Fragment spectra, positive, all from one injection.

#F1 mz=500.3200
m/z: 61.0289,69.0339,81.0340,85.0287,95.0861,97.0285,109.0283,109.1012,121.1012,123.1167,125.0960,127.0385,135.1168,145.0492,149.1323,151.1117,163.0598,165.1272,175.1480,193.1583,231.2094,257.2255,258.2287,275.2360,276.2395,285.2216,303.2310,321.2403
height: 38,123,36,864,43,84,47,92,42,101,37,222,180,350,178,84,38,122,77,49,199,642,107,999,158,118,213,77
annotation: -,C4H5O+,-,C4H5O2+,C7H11+,C5H5O2+,C6H5O2+,C8H13+,C9H13+,C9H15+,-,C6H7O3+,C10H15+,C6H9O4+,C11H17+,C10H15O+,-,C11H17O+,C13H19+,C13H21O+,C17H27+,C19H29+,-,C19H31O+,-,-,C20H31O2+,-
-> C26H46NO8+; most likely C26H42O8 as [M+NH4]+. No structure assigned. Likely class: Prenol lipids. Confidence 0.99. Retention time: 519 s.

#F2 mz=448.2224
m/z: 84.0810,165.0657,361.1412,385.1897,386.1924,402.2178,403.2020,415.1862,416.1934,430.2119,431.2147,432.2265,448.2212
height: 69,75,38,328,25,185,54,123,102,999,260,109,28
annotation: C5H10N+,C8H9N2O2+,-,C25H25N2O2+,-,C25H28N3O2+,C25H27N2O3+,-,-,C26H28N3O3+,-,-,C26H30N3O4+ (precursor)
-> C26H30N3O4+; most likely C26H29N3O4 as [M+H]+. No structure assigned. Confidence 0.97. Retention time: 520 s.

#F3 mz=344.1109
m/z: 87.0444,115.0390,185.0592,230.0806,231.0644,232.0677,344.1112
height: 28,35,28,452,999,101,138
annotation: -,-,-,C13H12NO3+,C13H11O4+,-,C18H18NO6+ (precursor)
-> C18H18NO6+; most likely C18H17NO6 as [M+H]+. No structure assigned. Likely class: Pyrans. Confidence 0.93. Retention time: 521 s.
Possible structures for C18H17NO6 [M+H]+ (probability): Pestalamide A, CC(CC(=O)NC(=O)c1coc(Cc2ccccc2)cc1=O)C(=O)O (0.52); CC(CC(=O)O)C(=O)NC(=O)c1coc(Cc2ccccc2)cc1=O (in silico) (0.03); something else (0.45)

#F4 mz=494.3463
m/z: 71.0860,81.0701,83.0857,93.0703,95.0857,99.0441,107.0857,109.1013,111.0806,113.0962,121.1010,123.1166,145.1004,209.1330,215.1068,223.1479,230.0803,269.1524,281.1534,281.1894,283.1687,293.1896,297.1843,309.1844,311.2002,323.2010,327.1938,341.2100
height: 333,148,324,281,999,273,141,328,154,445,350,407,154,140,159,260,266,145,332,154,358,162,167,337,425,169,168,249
annotation: C5H11+,C6H9+,C6H11+,C7H9+,C7H11+,C5H7O2+,C8H11+,C8H13+,C7H11O+,C7H13O+,C9H13+,C9H15+,C11H13+,C16H17+,C14H15O2+,C17H19+,C13H12NO3+,C18H21O2+,-,-,-,-,-,-,-,-,-,-
-> Composition C28H48NO6+; not identified further. Confidence 1.00. Retention time: 522 s.

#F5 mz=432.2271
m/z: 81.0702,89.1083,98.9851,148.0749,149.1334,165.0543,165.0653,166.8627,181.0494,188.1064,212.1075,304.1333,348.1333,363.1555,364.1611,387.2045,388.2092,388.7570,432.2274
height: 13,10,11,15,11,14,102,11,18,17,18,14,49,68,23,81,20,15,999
annotation: C6H9+,-,-,C9H10NO+,-,C9H9O3+,C8H9N2O2+,-,-,C12H14NO+,C14H14NO+,C20H18NO2+,C20H18N3O3+,C21H21N3O3+•,-,C25H27N2O2+,-,-,C26H30N3O3+ (precursor)
-> Composition C26H30N3O3+; not identified further. Confidence 0.96. Retention time: 522 s.

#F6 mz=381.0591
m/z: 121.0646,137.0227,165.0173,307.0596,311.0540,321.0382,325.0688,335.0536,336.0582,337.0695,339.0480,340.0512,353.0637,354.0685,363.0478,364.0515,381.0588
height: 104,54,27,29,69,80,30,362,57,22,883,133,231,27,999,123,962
annotation: -,C7H5O3+,-,-,C17H11O6+,-,-,C19H11O6+,-,-,C18H11O7+,-,C19H13O7+,-,C20H11O7+,-,C20H13O8+ (precursor)
-> C20H13O8+; most likely C20H12O8 as [M+H]+. No structure assigned. Confidence 0.86. Retention time: 528 s.

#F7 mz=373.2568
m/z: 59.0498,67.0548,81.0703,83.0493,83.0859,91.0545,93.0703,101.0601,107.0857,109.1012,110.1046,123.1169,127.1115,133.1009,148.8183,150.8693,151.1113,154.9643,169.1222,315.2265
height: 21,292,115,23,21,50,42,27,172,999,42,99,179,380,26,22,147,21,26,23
annotation: -,C5H7+,C6H9+,-,-,C7H7+,C7H9+,-,C8H11+,C8H13+,-,C9H15+,C8H15O+,C10H13+,-,-,C10H15O+,-,-,-
-> Composition C20H37O6+; not identified further. Confidence 1.00. Retention time: 530 s.
Possible structures (probability): verbalactone, CCCCCC1CC(O)CC(=O)OC(CCCCC)CC(O)CC(=O)O1 as [M+H]+ (0.09); 4-Hydroxy-10-methyl-2-oxecanone, CC1CCCCCC(O)CC(=O)O1 as [2M+H]+ (0.04); 4-hydroxy-6-(3-methylbutyl)oxan-2-one, CC(C)CCC1CC(O)CC(=O)O1 as [2M+H]+ (0.04); 4-hydroxy-6-pentyloxan-2-one, CCCCCC1CC(O)CC(=O)O1 as [2M+H]+ (0.03); something else (0.80)

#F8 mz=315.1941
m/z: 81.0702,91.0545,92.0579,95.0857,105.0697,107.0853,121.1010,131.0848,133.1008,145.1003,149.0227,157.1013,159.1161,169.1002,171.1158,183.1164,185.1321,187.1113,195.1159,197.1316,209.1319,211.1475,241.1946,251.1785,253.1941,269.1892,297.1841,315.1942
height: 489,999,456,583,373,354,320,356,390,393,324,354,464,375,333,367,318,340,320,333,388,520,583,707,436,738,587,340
annotation: C6H9+,C7H7+,-,C7H11+,C8H9+,C8H11+,C9H13+,C10H11+,C10H13+,C11H13+,-,C12H13+,C12H15+,C13H13+,C13H15+,C14H15+,C14H17+,C13H15O+,C15H15+,C15H17+,C16H17+,C16H19+,C18H25+,C19H23+,C19H25+,C19H25O+,C20H25O2+,C20H27O3+ (precursor)
-> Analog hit: a known compound | CC1(C(=O)O)CCCC2(C)C1CCC13CC(CCC21)C1(CO)OC31 | [M+H-H2O]+ | delta -2.0157 | -H2. That gives C20H27O3+. The formula is firmer than the structure. Retention time: 532 s.

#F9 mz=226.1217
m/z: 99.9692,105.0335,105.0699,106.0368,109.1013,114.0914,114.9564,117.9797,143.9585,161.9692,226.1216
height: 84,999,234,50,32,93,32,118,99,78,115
annotation: -,C7H5O+,C8H9+,-,-,-,-,-,-,-,C15H16NO+ (precursor)
-> Composition C15H16NO+; not identified further. Likely class: Benzene and substituted derivatives. Confidence 1.00. Retention time: 532 s.

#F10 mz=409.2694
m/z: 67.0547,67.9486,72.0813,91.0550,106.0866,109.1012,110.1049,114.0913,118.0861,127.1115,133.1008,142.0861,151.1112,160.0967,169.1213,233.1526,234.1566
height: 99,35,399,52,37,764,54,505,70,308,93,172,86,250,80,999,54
annotation: C5H7+,-,C4H10N+,C7H7+,-,C8H13+,-,C6H12NO+,C5H12NO2+,C8H15O+,C10H13+,C7H12NO2+,C10H15O+,C7H14NO3+,C10H17O2+,C15H21O2+,-
-> C22H37N2O5+; most likely C22H33NO5 as [M+NH4]+. No structure assigned. Confidence 0.94. Retention time: 534 s.
Possible structures for C22H33NO5 [M+NH4]+ (probability): Purpuride, CC(=O)NC(C(=O)OC1CCC(C)(C)C2CCC3=C(COC3=O)C12C)C(C)C (0.24); something else (0.76)

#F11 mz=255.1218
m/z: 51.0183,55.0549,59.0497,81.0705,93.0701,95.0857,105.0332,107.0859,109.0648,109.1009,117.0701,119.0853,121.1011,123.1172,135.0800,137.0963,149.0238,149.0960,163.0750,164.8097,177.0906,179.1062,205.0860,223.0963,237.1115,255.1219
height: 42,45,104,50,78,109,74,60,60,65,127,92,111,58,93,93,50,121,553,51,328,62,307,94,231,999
annotation: -,C4H7+,C3H7O+,C6H9+,C7H9+,C7H11+,C7H5O+,C8H11+,C7H9O+,C8H13+,C9H9+,C9H11+,C9H13+,C9H15+,C9H11O+,C9H13O+,-,C10H13O+,C10H11O2+,-,C11H13O2+,C11H15O2+,C12H13O3+,C12H15O4+,C13H17O4+,C13H19O5+ (precursor)
-> C13H19O5+; most likely C13H18O5 as [M+H]+. No structure assigned. Confidence 0.92. Retention time: 537 s.

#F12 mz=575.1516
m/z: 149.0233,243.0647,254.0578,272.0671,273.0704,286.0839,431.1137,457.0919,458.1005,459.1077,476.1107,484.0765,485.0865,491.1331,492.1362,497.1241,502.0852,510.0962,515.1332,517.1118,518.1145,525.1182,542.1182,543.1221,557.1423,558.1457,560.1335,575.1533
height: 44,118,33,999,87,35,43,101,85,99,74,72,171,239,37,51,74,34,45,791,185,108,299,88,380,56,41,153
annotation: C8H5O3+,C14H11O4+,-,C15H12O5+•,-,-,C25H19O7+,C26H17O8+,-,C26H19O8+,-,-,C27H17O9+,C27H23O9+,-,C29H21O8+,-,-,C29H23O9+,C28H21O10+,-,C30H21O9+,C30H22O10+•,-,C31H25O10+,-,-,C31H27O11+ (precursor)
-> Composition C31H27O11+; not identified further. Likely class: Naphthopyrans. Confidence 1.00. Retention time: 542 s.

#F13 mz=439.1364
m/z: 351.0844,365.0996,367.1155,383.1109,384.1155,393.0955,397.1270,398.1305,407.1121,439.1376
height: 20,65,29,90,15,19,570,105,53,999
annotation: -,C21H17O6+,C21H19O6+,C21H19O7+,-,-,C22H21O7+,-,C23H19O7+,C24H23O8+ (precursor)
-> Composition C24H23O8+; not identified further. Likely class: Coumarins and derivatives. Confidence 1.00. Retention time: 542 s.

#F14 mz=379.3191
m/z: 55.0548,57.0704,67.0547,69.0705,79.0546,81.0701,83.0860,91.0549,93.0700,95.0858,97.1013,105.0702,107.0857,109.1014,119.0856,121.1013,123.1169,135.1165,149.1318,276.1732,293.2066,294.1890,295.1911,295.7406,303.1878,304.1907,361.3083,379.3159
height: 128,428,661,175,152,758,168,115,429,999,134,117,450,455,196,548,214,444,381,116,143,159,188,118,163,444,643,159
annotation: C4H7+,C4H9+,C5H7+,C5H9+,C6H7+,C6H9+,C6H11+,C7H7+,C7H9+,C7H11+,C7H13+,C8H9+,C8H11+,C8H13+,C9H11+,C9H13+,C9H15+,C10H15+,C11H17+,-,-,-,-,-,-,-,C24H41O2+,C24H43O3+ (precursor)
-> Composition C24H43O3+; not identified further. Confidence 0.98. Retention time: 545 s.

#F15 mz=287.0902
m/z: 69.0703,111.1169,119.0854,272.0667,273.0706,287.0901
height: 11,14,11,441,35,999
annotation: -,-,-,C15H12O5+•,-,C16H15O5+ (precursor)
-> C16H15O5+; most likely C16H14O5 as [M+H]+. No structure assigned. Confidence 0.99. Retention time: 557 s.

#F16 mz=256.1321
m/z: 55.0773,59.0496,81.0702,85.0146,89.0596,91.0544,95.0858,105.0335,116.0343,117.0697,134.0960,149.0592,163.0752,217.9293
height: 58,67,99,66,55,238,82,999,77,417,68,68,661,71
annotation: -,C3H7O+,C6H9+,-,-,C7H7+,C7H11+,C7H5O+,-,C9H9+,C9H12N+,C9H9O2+,C10H11O2+,-
-> Composition C16H18NO2+; not identified further. Likely class: Benzene and substituted derivatives. Confidence 1.00. Retention time: 568 s.

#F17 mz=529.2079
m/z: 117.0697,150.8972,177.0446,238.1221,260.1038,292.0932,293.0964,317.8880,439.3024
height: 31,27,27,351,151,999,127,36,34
annotation: -,-,-,C16H16NO+ (piece *CC(Cc1ccccc1)NC(=O)c1ccccc1),C16H15NNaO+,C16H15NNaO3+,-,-,-
-> C32H30N2O4, seen as [M+Na]+; assigned to Asperphenamate, O=C(NC(COC(=O)C(Cc1ccccc1)NC(=O)c1ccccc1)Cc1ccccc1)c1ccccc1. Likely class: Carboxylic acids and derivatives. Confidence 0.95. Retention time: 570 s.
Possible structures for C32H30N2O4 [M+Na]+ (probability): Asperphenamate, O=C(NC(COC(=O)C(Cc1ccccc1)NC(=O)c1ccccc1)Cc1ccccc1)c1ccccc1 (0.95); something else (0.05)

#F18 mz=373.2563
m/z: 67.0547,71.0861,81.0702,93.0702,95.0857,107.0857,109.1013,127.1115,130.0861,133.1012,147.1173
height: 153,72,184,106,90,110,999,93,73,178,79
annotation: C5H7+,C5H11+,C6H9+,C7H9+,C7H11+,C8H11+,C8H13+,C8H15O+,-,C10H13+,C11H15+
-> Composition C20H37O6+; not identified further. Confidence 1.00. Retention time: 572 s.
Possible structures (probability): verbalactone, CCCCCC1CC(O)CC(=O)OC(CCCCC)CC(O)CC(=O)O1 as [M+H]+ (0.09); 4-Hydroxy-10-methyl-2-oxecanone, CC1CCCCCC(O)CC(=O)O1 as [2M+H]+ (0.04); 4-hydroxy-6-(3-methylbutyl)oxan-2-one, CC(C)CCC1CC(O)CC(=O)O1 as [2M+H]+ (0.04); 4-hydroxy-6-pentyloxan-2-one, CCCCCC1CC(O)CC(=O)O1 as [2M+H]+ (0.03); something else (0.80)

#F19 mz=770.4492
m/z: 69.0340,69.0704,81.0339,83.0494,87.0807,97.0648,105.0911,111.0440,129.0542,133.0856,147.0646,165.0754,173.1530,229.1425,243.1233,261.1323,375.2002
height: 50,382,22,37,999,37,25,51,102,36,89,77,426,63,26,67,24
annotation: C4H5O+,C5H9+,C5H5O+,C5H7O+,C5H11O+ (piece *C(O)C(C)CC),C6H9O+,C5H13O2+,C6H7O2+,C6H9O3+,C6H13O3+ (piece *OC(=O)C(O)C(C)CC),C6H11O4+,C6H13O5+ (piece *CC(O)C(O)C(O)C(O)CO),C10H21O2+,C12H21O4+ (piece *C(=O)C(OC(=O)C(O)C(C)CC)C(C)CC),C12H19O5+,C12H21O6+,C18H31O8+
-> [M+NH4]+ of Hormonemate (C36H64O16); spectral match. C(OC(=O)C(OC(=O)C(O)C(C)CC)C(C)CC)(C(=O)OC(C(=O)OC(C(=O)OCC(O)C(O)C(O)C(O)CO)C(C)CC)C(C)CC)C(C)CC. (Peptidomimetics). Retention time: 572 s.

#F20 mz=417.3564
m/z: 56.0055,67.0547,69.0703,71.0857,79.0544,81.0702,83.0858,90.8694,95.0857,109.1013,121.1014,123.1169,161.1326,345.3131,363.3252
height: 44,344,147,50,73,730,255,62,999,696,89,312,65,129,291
annotation: -,C5H7+,C5H9+,C5H11+,C6H7+,C6H9+,C6H11+,-,C7H11+,C8H13+,C9H13+,C9H15+,C12H17+,C24H41O+,C24H43O2+
-> C24H49O5+; most likely C24H48O5 as [M+H]+. No structure assigned. Confidence 0.81. Retention time: 574 s.

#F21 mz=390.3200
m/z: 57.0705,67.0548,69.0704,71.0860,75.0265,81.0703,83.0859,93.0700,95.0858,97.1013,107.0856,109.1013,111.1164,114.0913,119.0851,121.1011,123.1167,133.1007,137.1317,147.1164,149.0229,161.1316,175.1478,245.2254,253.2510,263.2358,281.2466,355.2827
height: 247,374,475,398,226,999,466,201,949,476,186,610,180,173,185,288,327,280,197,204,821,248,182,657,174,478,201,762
annotation: C4H9+,C5H7+,C5H9+,C5H11+,-,C6H9+,C6H11+,C7H9+,C7H11+,C7H13+,C8H11+,C8H13+,C8H15+,-,C9H11+,C9H13+,C9H15+,C10H13+,C10H17+,C11H15+,-,C12H17+,C13H19+,C18H29+,C17H33O+,C18H31O+,C18H33O2+,C21H39O4+
-> C21H44NO5+; most likely C21H40O5 as [M+NH4]+. No structure assigned. Confidence 0.94. Retention time: 597 s.

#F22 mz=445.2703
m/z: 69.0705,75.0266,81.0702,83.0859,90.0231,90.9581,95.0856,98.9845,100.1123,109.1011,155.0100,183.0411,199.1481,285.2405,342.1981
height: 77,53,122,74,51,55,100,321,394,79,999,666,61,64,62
annotation: C5H9+,-,C6H9+,C6H11+,-,CO3P+,C7H11+,H4O4P+,-,C8H13+,C3H8O5P+,C5H12O5P+,C15H19+,-,-
-> Composition C23H42O6P+; not identified further. Another ion of the same compound would help confirm this. Confidence 0.96. Retention time: 619 s.

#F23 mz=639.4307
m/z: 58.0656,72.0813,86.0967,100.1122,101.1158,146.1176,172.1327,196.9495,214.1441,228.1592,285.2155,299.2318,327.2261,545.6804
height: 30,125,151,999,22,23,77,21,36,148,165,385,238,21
annotation: -,C4H10N+,C5H12N+,C6H14N+,-,-,C9H18NO2+,-,-,C12H22NO3+,C15H29N2O3+,C16H31N2O3+,C17H31N2O4+,-
-> Composition C33H59N4O8+; not identified further. Likely class: Peptidomimetics. Confidence 1.00. Retention time: 621 s.

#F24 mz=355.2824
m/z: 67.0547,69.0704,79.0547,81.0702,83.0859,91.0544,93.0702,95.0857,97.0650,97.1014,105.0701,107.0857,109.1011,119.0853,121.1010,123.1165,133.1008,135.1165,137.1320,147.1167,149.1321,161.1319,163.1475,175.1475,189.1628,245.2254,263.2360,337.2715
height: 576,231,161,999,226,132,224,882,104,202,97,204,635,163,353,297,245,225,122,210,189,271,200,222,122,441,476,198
annotation: C5H7+,C5H9+,C6H7+,C6H9+,C6H11+,C7H7+,C7H9+,C7H11+,C6H9O+,C7H13+,C8H9+,C8H11+,C8H13+,C9H11+,C9H13+,C9H15+,C10H13+,C10H15+,C10H17+,C11H15+,C11H17+,C12H17+,C12H19+,C13H19+,C14H21+,C18H29+,C18H31O+,C21H37O3+
-> Composition C21H39O4+; not identified further. Confidence 1.00. Retention time: 638 s.

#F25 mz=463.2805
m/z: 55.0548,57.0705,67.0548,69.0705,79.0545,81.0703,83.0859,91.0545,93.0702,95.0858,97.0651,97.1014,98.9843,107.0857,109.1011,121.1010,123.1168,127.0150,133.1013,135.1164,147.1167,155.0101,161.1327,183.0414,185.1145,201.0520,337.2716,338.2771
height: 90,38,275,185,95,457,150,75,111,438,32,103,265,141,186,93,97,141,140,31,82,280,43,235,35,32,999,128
annotation: C4H7+,-,C5H7+,C5H9+,C6H7+,C6H9+,C6H11+,C7H7+,C7H9+,C7H11+,-,C7H13+,H4O4P+,C8H11+,C8H13+,C9H13+,C9H15+,C2H8O4P+,C10H13+,-,C11H15+,C3H8O5P+,C12H17+,C5H12O5P+,-,-,C21H37O3+,-
-> C23H44O7P+; most likely C23H43O7P as [M+H]+. No structure assigned. Likely class: Glycerophospholipids. Confidence 0.90. Retention time: 639 s.
Possible structures for C23H43O7P [M+H]+ (probability): CCCCCC=CCC=CCCCCCCCC(=O)OCC(O)COP(=O)(O)OCC (0.51); CCCCCC=CCC=CCCCCCCCC(=O)OC(CO)COP(=O)(O)OCC (in silico) (0.03); something else (0.46)

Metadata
The study covers: Bacteria, Fungi
Mass spectrometer: Q Exactive Plus
Sample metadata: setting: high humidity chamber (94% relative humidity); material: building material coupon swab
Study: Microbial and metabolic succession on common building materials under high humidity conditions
